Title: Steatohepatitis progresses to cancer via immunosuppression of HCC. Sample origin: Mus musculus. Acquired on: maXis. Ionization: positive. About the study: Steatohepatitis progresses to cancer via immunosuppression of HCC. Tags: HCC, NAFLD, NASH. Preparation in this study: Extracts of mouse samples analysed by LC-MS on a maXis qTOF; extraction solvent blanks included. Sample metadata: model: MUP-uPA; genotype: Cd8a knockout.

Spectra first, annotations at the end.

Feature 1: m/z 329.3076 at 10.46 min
312.2998	28
311.2967	100	C20H39O2+ (H2O lost)
266.2543	7
265.2555	34	C18H33O+ (C2H8O2 lost)
248.2451	8
247.2423	20	C18H31+ (C2H10O3 lost)
207.1395	7
165.1665	4	C12H21+
163.1484	4	C12H19+
149.1351	8	C11H17+
135.1192	13	C10H15+
129.0921	5	C7H13O2+
125.0970	6	C8H13O+
123.1182	6	C9H15+
121.1018	8	C9H13+
111.1175	5	C8H15+
109.1024	5	C8H13+
97.1027	9	C7H13+
97.0646	5	C6H9O+
95.0853	8	C7H11+
83.0851	10	C6H11+
81.0684	7
Feature 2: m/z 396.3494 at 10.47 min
396.3496	52	precursor
378.3385	5	C24H44NO2+ (H2O lost)
351.3475	3
350.3452	9	C23H44NO+ (CH2O2 lost)
265.2556	3
135.1180	3
133.1054	4
132.1032	100	C6H14NO2+
87.0993	2
86.0964	54	C5H12N+
Feature 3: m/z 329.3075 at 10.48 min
312.3015	31
311.2980	100	C20H39O2+ (H2O lost)
266.2557	6
265.2544	37	C18H33O+ (C2H8O2 lost)
249.1846	6
248.2473	8
247.2435	26	C18H31+ (C2H10O3 lost)
207.1394	6
195.1786	7
177.1647	6	C13H21+
163.1503	10	C12H19+
149.1335	14	C11H17+
143.1079	7	C8H15O2+
135.1186	14	C10H15+
125.1350	8	C9H17+
121.1029	15	C9H13+
111.1188	6	C8H15+
97.1008	9	C7H13+
95.0850	9	C7H11+
93.0693	6
83.0852	14	C6H11+
81.0687	7	C6H9+
Feature 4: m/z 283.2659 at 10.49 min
283.2667	51	precursor
265.2531	100	C18H33O+ (H2O lost)
247.2437	34	C18H31+ (2 H2O lost)
241.2128	14
213.1896	17
199.1746	23
195.1744	16	C13H23O+ (C5H12O lost)
185.1545	22	C11H21O2+ (C7H14 lost)
167.1438	23	C11H19O+
165.1646	22	C12H21+
153.1277	16	C10H17O+
149.1344	14	C11H17+
139.1155	18
129.0907	17	C7H13O2+
123.1186	13	C9H15+
121.1035	15	C9H13+
111.0853	13
97.1031	28	C7H13+
95.0877	14	C7H11+
88.0769	15
85.1008	32	C6H13+
83.0845	25	C6H11+
Feature 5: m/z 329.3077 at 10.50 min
313.3041	4
313.2675	3
312.2993	19
311.2957	100	C20H39O2+ (H2O lost)
286.3104	6
266.2568	8
265.2561	27	C18H33O+ (C2H8O2 lost)
248.2527	3
247.2462	18	C18H31+ (C2H10O3 lost)
177.1683	6
163.1503	5	C12H19+
149.1334	6	C11H17+
147.1170	3
135.1197	7	C10H15+
125.1324	4	C9H17+
125.0975	5	C8H13O+
123.1164	6	C9H15+
121.1026	7	C9H13+
111.1176	6	C8H15+
109.1011	10	C8H13+
97.1021	10	C7H13+
83.0857	10	C6H11+
Feature 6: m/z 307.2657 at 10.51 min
307.2646	100	precursor
290.2594	5
289.2560	23	C20H33O+ (H2O lost)
271.2444	10	C20H31+ (2 H2O lost)
247.2467	5	C18H31+ (C2H4O2 lost)
195.1411	10	C12H19O2+
181.1243	21	C11H17O2+
167.1086	17	C10H15O2+
163.1131	9	C11H15O+
149.0978	10	C10H13O+
145.1020	7	C11H13+
135.1169	9	C10H15+
135.0819	6	C9H11O+
131.0869	7	C10H11+
121.1022	10	C9H13+
109.1019	8	C8H13+
107.0865	9	C8H11+
97.1013	6	C7H13+
95.0855	15	C7H11+
93.0689	6	C7H9+
83.0861	5	C6H11+
81.0699	9	C6H9+
Feature 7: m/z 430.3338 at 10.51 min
430.3336	34	precursor
412.3170	2
384.3238	3
369.3579	2
265.2549	3
167.0909	8
166.0882	100	C9H12NO2+
165.0961	2
149.0994	2
149.0628	3
131.0493	3
121.0849	7
120.0819	76	C8H10N+
118.0858	3
Feature 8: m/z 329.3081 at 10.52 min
313.3015	5
312.3015	44
311.2957	100	C20H39O2+ (H2O lost)
286.3117	5
266.2561	7
265.2563	31	C18H33O+ (C2H8O2 lost)
248.2470	7
247.2454	15	C18H31+ (C2H10O3 lost)
181.1637	4
177.1605	4
153.1331	5
143.1095	6	C8H15O2+
139.1160	4
135.1179	17	C10H15+
121.0997	8
111.1179	7	C8H15+
109.1001	5	C8H13+
97.0989	7
95.0840	8
85.1019	6	C6H13+
83.0878	6	C6H11+
81.0718	5	C6H9+
Feature 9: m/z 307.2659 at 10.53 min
307.2660	100	precursor
290.2584	7
289.2559	28	C20H33O+ (H2O lost)
271.2445	12	C20H31+ (2 H2O lost)
247.2448	10	C18H31+ (C2H4O2 lost)
195.1402	10	C12H19O2+
181.1246	19	C11H17O2+
167.1090	14	C10H15O2+
163.1134	11	C11H15O+
159.1198	5	C12H15+
153.0916	6	C9H13O2+
149.0985	10	C10H13O+
135.1173	11	C10H15+
131.0855	7	C10H11+
123.1178	9	C9H15+
121.1025	19	C9H13+
109.1017	6	C8H13+
107.0867	11	C8H11+
95.0859	13	C7H11+
93.0700	9	C7H9+
83.0847	6	C6H11+
81.0688	10	C6H9+
Feature 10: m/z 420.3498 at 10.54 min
420.3490	100	precursor
402.3379	5	C26H44NO2+ (H2O lost)
374.3403	7	C25H44NO+ (CH2O2 lost)
290.2570	8
289.2549	46	C20H33O+
271.2477	7
261.2608	6	C19H33+
205.1972	9	C15H25+
173.1328	4	C13H17+
163.1154	4
159.1199	4	C12H15+
149.0988	4	C10H13O+
145.1058	5
137.0984	5	C9H13O+
135.1181	8	C10H15+
133.1028	8	C10H13+
132.1030	42	C6H14NO2+
121.1022	7	C9H13+
118.0896	5
97.1020	4	C7H13+
87.0991	5
86.0966	17	C5H12N+
Feature 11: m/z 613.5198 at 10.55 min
613.5208	100	precursor
595.5107	11	C40H67O3+ (H2O lost)
577.5002	7	C40H65O2+ (2 H2O lost)
485.4390	7	C33H57O2+
445.4051	14	C30H53O2+
333.2799	6	C22H37O2+
319.2667	8	C21H35O2+
308.2651	8
307.2664	38	C20H35O2+
305.2484	9	C20H33O2+
293.2496	6	C19H33O2+
167.1093	9	C10H15O2+
163.1124	6	C11H15O+
161.0977	7	C11H13O+
149.0975	7	C10H13O+
145.1012	7	C11H13+
135.1207	8
133.1030	7	C10H13+
131.0872	6	C10H11+
121.1028	8	C9H13+
109.1021	6	C8H13+
95.0870	7	C7H11+
Feature 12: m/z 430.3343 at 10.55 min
430.3345	37	precursor
428.3615	4
413.3802	3
412.3309	4
384.3301	2
369.3548	4
167.0911	9
166.0875	100	C9H12NO2+
165.0914	6	C10H13O2+
149.0970	12	C10H13O+
149.0605	2
131.0474	2
124.0386	3
121.0871	3
120.0814	61	C8H10N+
97.0642	2
81.0672	6
Feature 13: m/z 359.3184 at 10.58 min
359.3174	6	precursor
343.3141	4
342.3114	27
341.3082	100	C21H41O3+ (H2O lost)
303.2953	2
285.2838	8	C18H37O2+ (C3H6O2 lost)
269.2773	3
268.2742	15
267.2710	80	C18H35O+ (C3H8O3 lost)
249.2592	7	C18H33+
151.1512	3	C11H19+
137.1346	4	C10H17+
125.1352	3	C9H17+
123.1179	8	C9H15+
111.1177	6	C8H15+
109.1011	7	C8H13+
99.1170	4	C7H15+
97.1013	8	C7H13+
95.0860	12	C7H11+
85.1010	12	C6H13+
83.0840	6
81.0701	8	C6H9+
Feature 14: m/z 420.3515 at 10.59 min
420.3493	100	precursor
360.3295	7	C24H42NO+ (C2H4O2 lost)
359.3173	12
342.3125	8
341.3057	29	C21H41O3+ (C5H5N lost)
291.2637	5
290.2566	9
289.2552	36	C20H33O+
271.2447	12	C20H31+
268.2754	5
267.2722	19	C18H35O+
261.2600	7	C19H33+
205.1984	7	C15H25+
135.1182	5	C10H15+
133.1046	10
132.1025	55	C6H14NO2+
131.0848	7	C10H11+
123.1192	7	C9H15+
121.1027	16	C9H13+
107.0860	6	C8H11+
95.0852	5	C7H11+
86.0961	19	C5H12N+
Feature 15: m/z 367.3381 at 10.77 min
367.3377	100	precursor
365.3069	9
322.3134	6
287.2697	7
261.2592	8	C19H33+
256.2206	6
247.2433	6	C18H31+
215.1762	6
213.1660	7	C16H21+
173.1321	14	C13H17+
160.1200	8
159.1182	24	C12H15+
157.1042	8	C12H13+
145.1026	13	C11H13+
133.1028	14	C10H13+
131.0888	6
123.0818	5
109.1008	8	C8H13+
97.1011	7	C7H13+
95.0883	9
93.0700	8	C7H9+
91.0518	5
Feature 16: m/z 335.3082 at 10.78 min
335.3078	100	precursor
333.2818	2
318.3032	3
317.2972	19	C21H37N2+ (H2O lost)
165.1091	1
149.1070	1
147.0936	1
140.0909	1
139.0881	13	C7H11N2O+
138.0798	1
123.0933	1	C7H11N2+
121.0764	2	C7H9N2+
95.0879	1
Feature 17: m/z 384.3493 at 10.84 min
384.3493	36	precursor
382.4594	7
382.4328	6
382.3351	22
382.3047	52
376.2961	7
369.3491	6
367.3087	7
366.3387	10	C23H44NO2+ (H2O lost)
365.3454	12
364.2427	6
355.2041	7
338.3487	6
336.2572	8
188.1095	8
159.1249	9
151.0885	8
132.0921	8
118.0878	100	C5H12NO2+
118.0115	7
84.0047	15
81.0704	6	C6H9+
Feature 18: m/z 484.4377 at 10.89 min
484.4389	100	precursor
482.5269	2
482.4390	1
482.3908	1
482.3385	1
481.5223	6
481.4111	1
467.3568	1
426.3656	2	C25H48NO4+ (C4H10 lost)
425.3591	3
424.6827	1
365.1518	1
341.3436	1	C22H45O2+
313.2713	2
188.0959	1
149.0735	2
144.1050	3
141.1636	1	C10H21+
126.0193	1
125.1364	1
123.1189	1	C9H15+
85.0287	16	C4H5O2+
Feature 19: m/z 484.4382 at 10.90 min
484.4368	100	precursor
482.5853	1
482.5287	5
482.4223	3
482.3737	3
481.5279	2
481.3888	2
426.3619	2	C25H48NO4+ (C4H10 lost)
425.3674	9	C26H49O4+ (C3H9N lost)
422.3802	1
295.7843	2
284.2999	2	C18H38NO+
223.1104	1
199.0433	1
162.1151	1	C7H16NO3+
144.1022	2	C7H14NO2+
113.1357	2
95.0854	2	C7H11+
93.0704	2	C7H9+
85.0984	2
85.0284	25	C4H5O2+
84.0785	2
Feature 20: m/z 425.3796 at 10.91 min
425.3811	100	precursor
408.3766	14
407.3706	39	C30H47+ (H2O lost)
217.1987	10	C16H25+
191.1810	7	C14H23+
177.1710	8
173.1365	8
149.1336	22	C11H17+
149.0980	9	C10H13O+
147.1186	22	C11H15+
145.1019	10	C11H13+
135.1184	17	C10H15+
133.1060	8
132.1026	8
123.1150	13
121.0993	20
119.0859	8	C9H11+
111.1175	9	C8H15+
109.0997	17
107.0874	7	C8H11+
97.0997	7
95.0842	11
Feature 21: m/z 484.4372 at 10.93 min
484.4380	100	precursor
482.5758	1
482.5320	2
482.4113	2
482.2754	1
481.5188	8
481.3673	1
426.3824	1
425.3658	5	C26H49O4+ (C3H9N lost)
341.3412	1	C22H45O2+
327.3073	1
323.3289	1
305.2383	1
290.1770	1
288.2163	1	C15H30NO4+
247.1753	1
153.1678	1
144.1045	4	C7H14NO2+
129.0815	1
126.0611	1
119.0870	2	C9H11+
85.0291	11	C4H5O2+
Feature 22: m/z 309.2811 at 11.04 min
309.2794	59
292.2720	46
291.2682	65	C20H35O+ (H2O lost)
289.2680	34
274.2578	30
273.2588	50	C20H33+ (2 H2O lost)
221.1899	32	C15H25O+ (C5H12O lost)
209.1970	30
193.1610	40	C13H21O+
175.1498	44
151.1502	34	C11H19+
147.1189	58	C11H15+
137.1362	26
135.1188	34	C10H15+
133.1029	91	C10H13+
125.1367	26
123.1166	31	C9H15+
121.1042	34
115.0761	26	C6H11O2+
105.0707	34	C8H9+
97.1004	100	C7H13+
83.0867	42	C6H11+
Feature 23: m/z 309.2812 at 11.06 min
309.2854	24
292.2694	29
291.2682	100	C20H35O+ (H2O lost)
289.2503	25
274.2632	20
273.2579	66	C20H33+ (2 H2O lost)
253.2240	20
249.2606	20	C18H33+ (C2H4O2 lost)
247.2444	21	C18H31+ (C2H6O2 lost)
213.1897	29
179.1442	45	C12H19O+
153.1297	24	C10H17O+
133.1018	66	C10H13+
125.1347	22	C9H17+
123.1173	38	C9H15+
123.0802	24	C8H11O+
121.0972	35
119.0861	40	C9H11+
109.1044	20
107.0853	24	C8H11+
97.1012	45	C7H13+
95.0819	22
Feature 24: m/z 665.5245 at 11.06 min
665.5225	30	precursor
663.5374	2
663.4575	10
662.5428	2
662.4207	4
607.3939	6
552.3397	3
551.3300	5
526.5089	5
525.5092	30
524.5054	100	C33H66NO3+
507.4990	2
506.4973	8	C33H64NO2+
496.2631	2
495.2723	7
439.2083	8
312.2951	4	C19H38NO2+
294.2807	5	C19H36NO+
270.2806	3
Feature 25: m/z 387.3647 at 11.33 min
387.3622	100	precursor
369.3532	31	C27H45+ (H2O lost)
301.2918	5	C22H37+ (C5H10O lost)
207.0361	5
205.1986	8	C15H25+
193.1950	6	C14H25+
189.1675	7	C14H21+
175.1518	7
169.0692	4
161.1300	8
149.1366	7
147.1158	6
135.1169	7	C10H15+
133.1029	11	C10H13+
119.0864	4	C9H11+
117.0721	5	C9H9+
111.1157	10
109.1033	5	C8H13+
97.0652	9	C6H9O+
95.0884	7
85.0641	23	C5H9O+
83.0847	7	C6H11+

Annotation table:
1 (329.3076): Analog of Methyl 12-hydroxyoctadecanoate (CCCCCCC(O)CCCCCCCCCCC(=O)OC); mass difference +14.0157, +CH2. Likely C20H40O3, observed as [M+H]+. The link is tentative.
2 (396.3494): FA 18:1 amide of leucine, C24H45NO3, [M+H]+ (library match).
3 (329.3075): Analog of Methyl 12-hydroxyoctadecanoate (CCCCCCC(O)CCCCCCCCCCC(=O)OC); mass difference +14.0157, +CH2. Likely C20H40O3, observed as [M+H]+. Treat the relationship as a lead only.
4 (283.2659): Likely formula C18H34O2 ([M+H]+, ion C18H35O2+). Confidence 0.93.
5 (329.3077): Likely formula C20H40O3 ([M+H]+, ion C20H41O3+). Class: Fatty Acyls.
Chance of each structure for C20H40O3 [M+H]+: ethyl 12-hydroxyoctadecanoate, CCCCCCC(O)CCCCCCCCCCC(=O)OCC (0.09); ethyl 10-hydroxyoctadecanoate, CCCCCCCCC(O)CCCCCCCCC(=O)OCC (0.07); ethyl 9-hydroxyoctadecanoate, CCCCCCCCCC(O)CCCCCCCC(=O)OCC (0.06); other (0.78)
6 (307.2657): [M+H]+ of FA 20:3, C20H34O2; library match, given at the level the spectrum supports. Double-bond position and branching are not determined.
7 (430.3338): Likely formula C27H43NO3 ([M+H]+, ion C27H44NO3+). Class: Carboxylic acids and derivatives.
8 (329.3081): Likely formula C20H40O3 ([M+H]+, ion C20H41O3+).
Chance of each structure for C20H40O3 [M+H]+: ethyl 12-hydroxyoctadecanoate, CCCCCCC(O)CCCCCCCCCCC(=O)OCC (0.09); ethyl 10-hydroxyoctadecanoate, CCCCCCCCC(O)CCCCCCCCC(=O)OCC (0.07); ethyl 9-hydroxyoctadecanoate, CCCCCCCCCC(O)CCCCCCCC(=O)OCC (0.06); other (0.78)
9 (307.2659): Ion formula C20H35O2+; adduct and structure open. Confidence 1.00.
10 (420.3498): Likely formula C26H45NO3 ([M+H]+, ion C26H46NO3+). Confidence 0.97.
11 (613.5198): Best ion formula, uncertain: C40H69O4+. Confidence 0.80.
12 (430.3343): Likely formula C27H43NO3 ([M+H]+, ion C27H44NO3+). Confidence 0.95.
13 (359.3184): Tentative: MG 18:0 (C21H42O4, [M+H]+). Branching and the place of the chain on the backbone are not determined.
14 (420.3515): Likely formula C26H45NO3 ([M+H]+, ion C26H46NO3+). Class: Carboxylic acids and derivatives. Confidence 0.96.
15 (367.3381): Ion formula C27H43+; adduct and structure open. Confidence 0.97.
Chance of each structure: 4beta-hydroxy-cholesterol (LMST01010014), CC(C)CCCC(C)C1CCC2C3CC=C4C(O)C(O)CCC4(C)C3CCC12C as [M+H-2H2O]+ (0.10); 20S-Hydroxycholesterol, CC(C)CCCC(C)(O)C1CCC2C3CC=C4CC(O)CCC4(C)C3CCC21C as [M+H-2H2O]+ (0.04); CC(C)CCCC(C)C1CCC2C3C=CC4=CC=CCC4(C)C3CCC12C as [M+H]+ (0.04); CC(C)=CCCC(C)C1CCC2C3CC=C4C=CCCC4(C)C3CCC12C as [M+H]+ (0.03); other (0.79)
16 (335.3082): Best ion formula, uncertain: C21H39N2O+. Confidence 0.75.
17 (384.3493): Ion formula C23H46NO3+; adduct and structure open. Confidence 0.93.
Chance of each structure for C23H45NO3 [M+H]+: 2-(octadecanoylamino)pentanoic acid, CCCCCCCCCCCCCCCCCC(=O)NC(CCC)C(=O)O (0.19); N-Stearoyl valine, CCCCCCCCCCCCCCCCCC(=O)NC(C(=O)O)C(C)C (0.04); other (0.77)
18 (484.4377): Ion formula C29H58NO4+; adduct and structure open.
19 (484.4382): [M+H]+ of CAR 22:0, C29H57NO4 (rule-based lipid annotation). The spectrum gives chain length, not branching or attachment site.
20 (425.3796): Ion formula C30H49O+; adduct and structure open. Confidence 1.00.
21 (484.4372): Lipid: CAR 22:0 (C29H57NO4, [M+H]+).
22 (309.2811): Ion formula C20H37O2+; adduct and structure open.
23 (309.2812): Ion formula C20H37O2+; adduct and structure open. Confidence 1.00.
24 (665.5245): Likely formula C35H73N2O7P ([M+H]+, ion C35H74N2O7P+). Class: Organic phosphoric acids and derivatives.
25 (387.3647): Ion formula C27H47O+; adduct and structure open. Class: Steroids and steroid derivatives. Confidence 0.98.
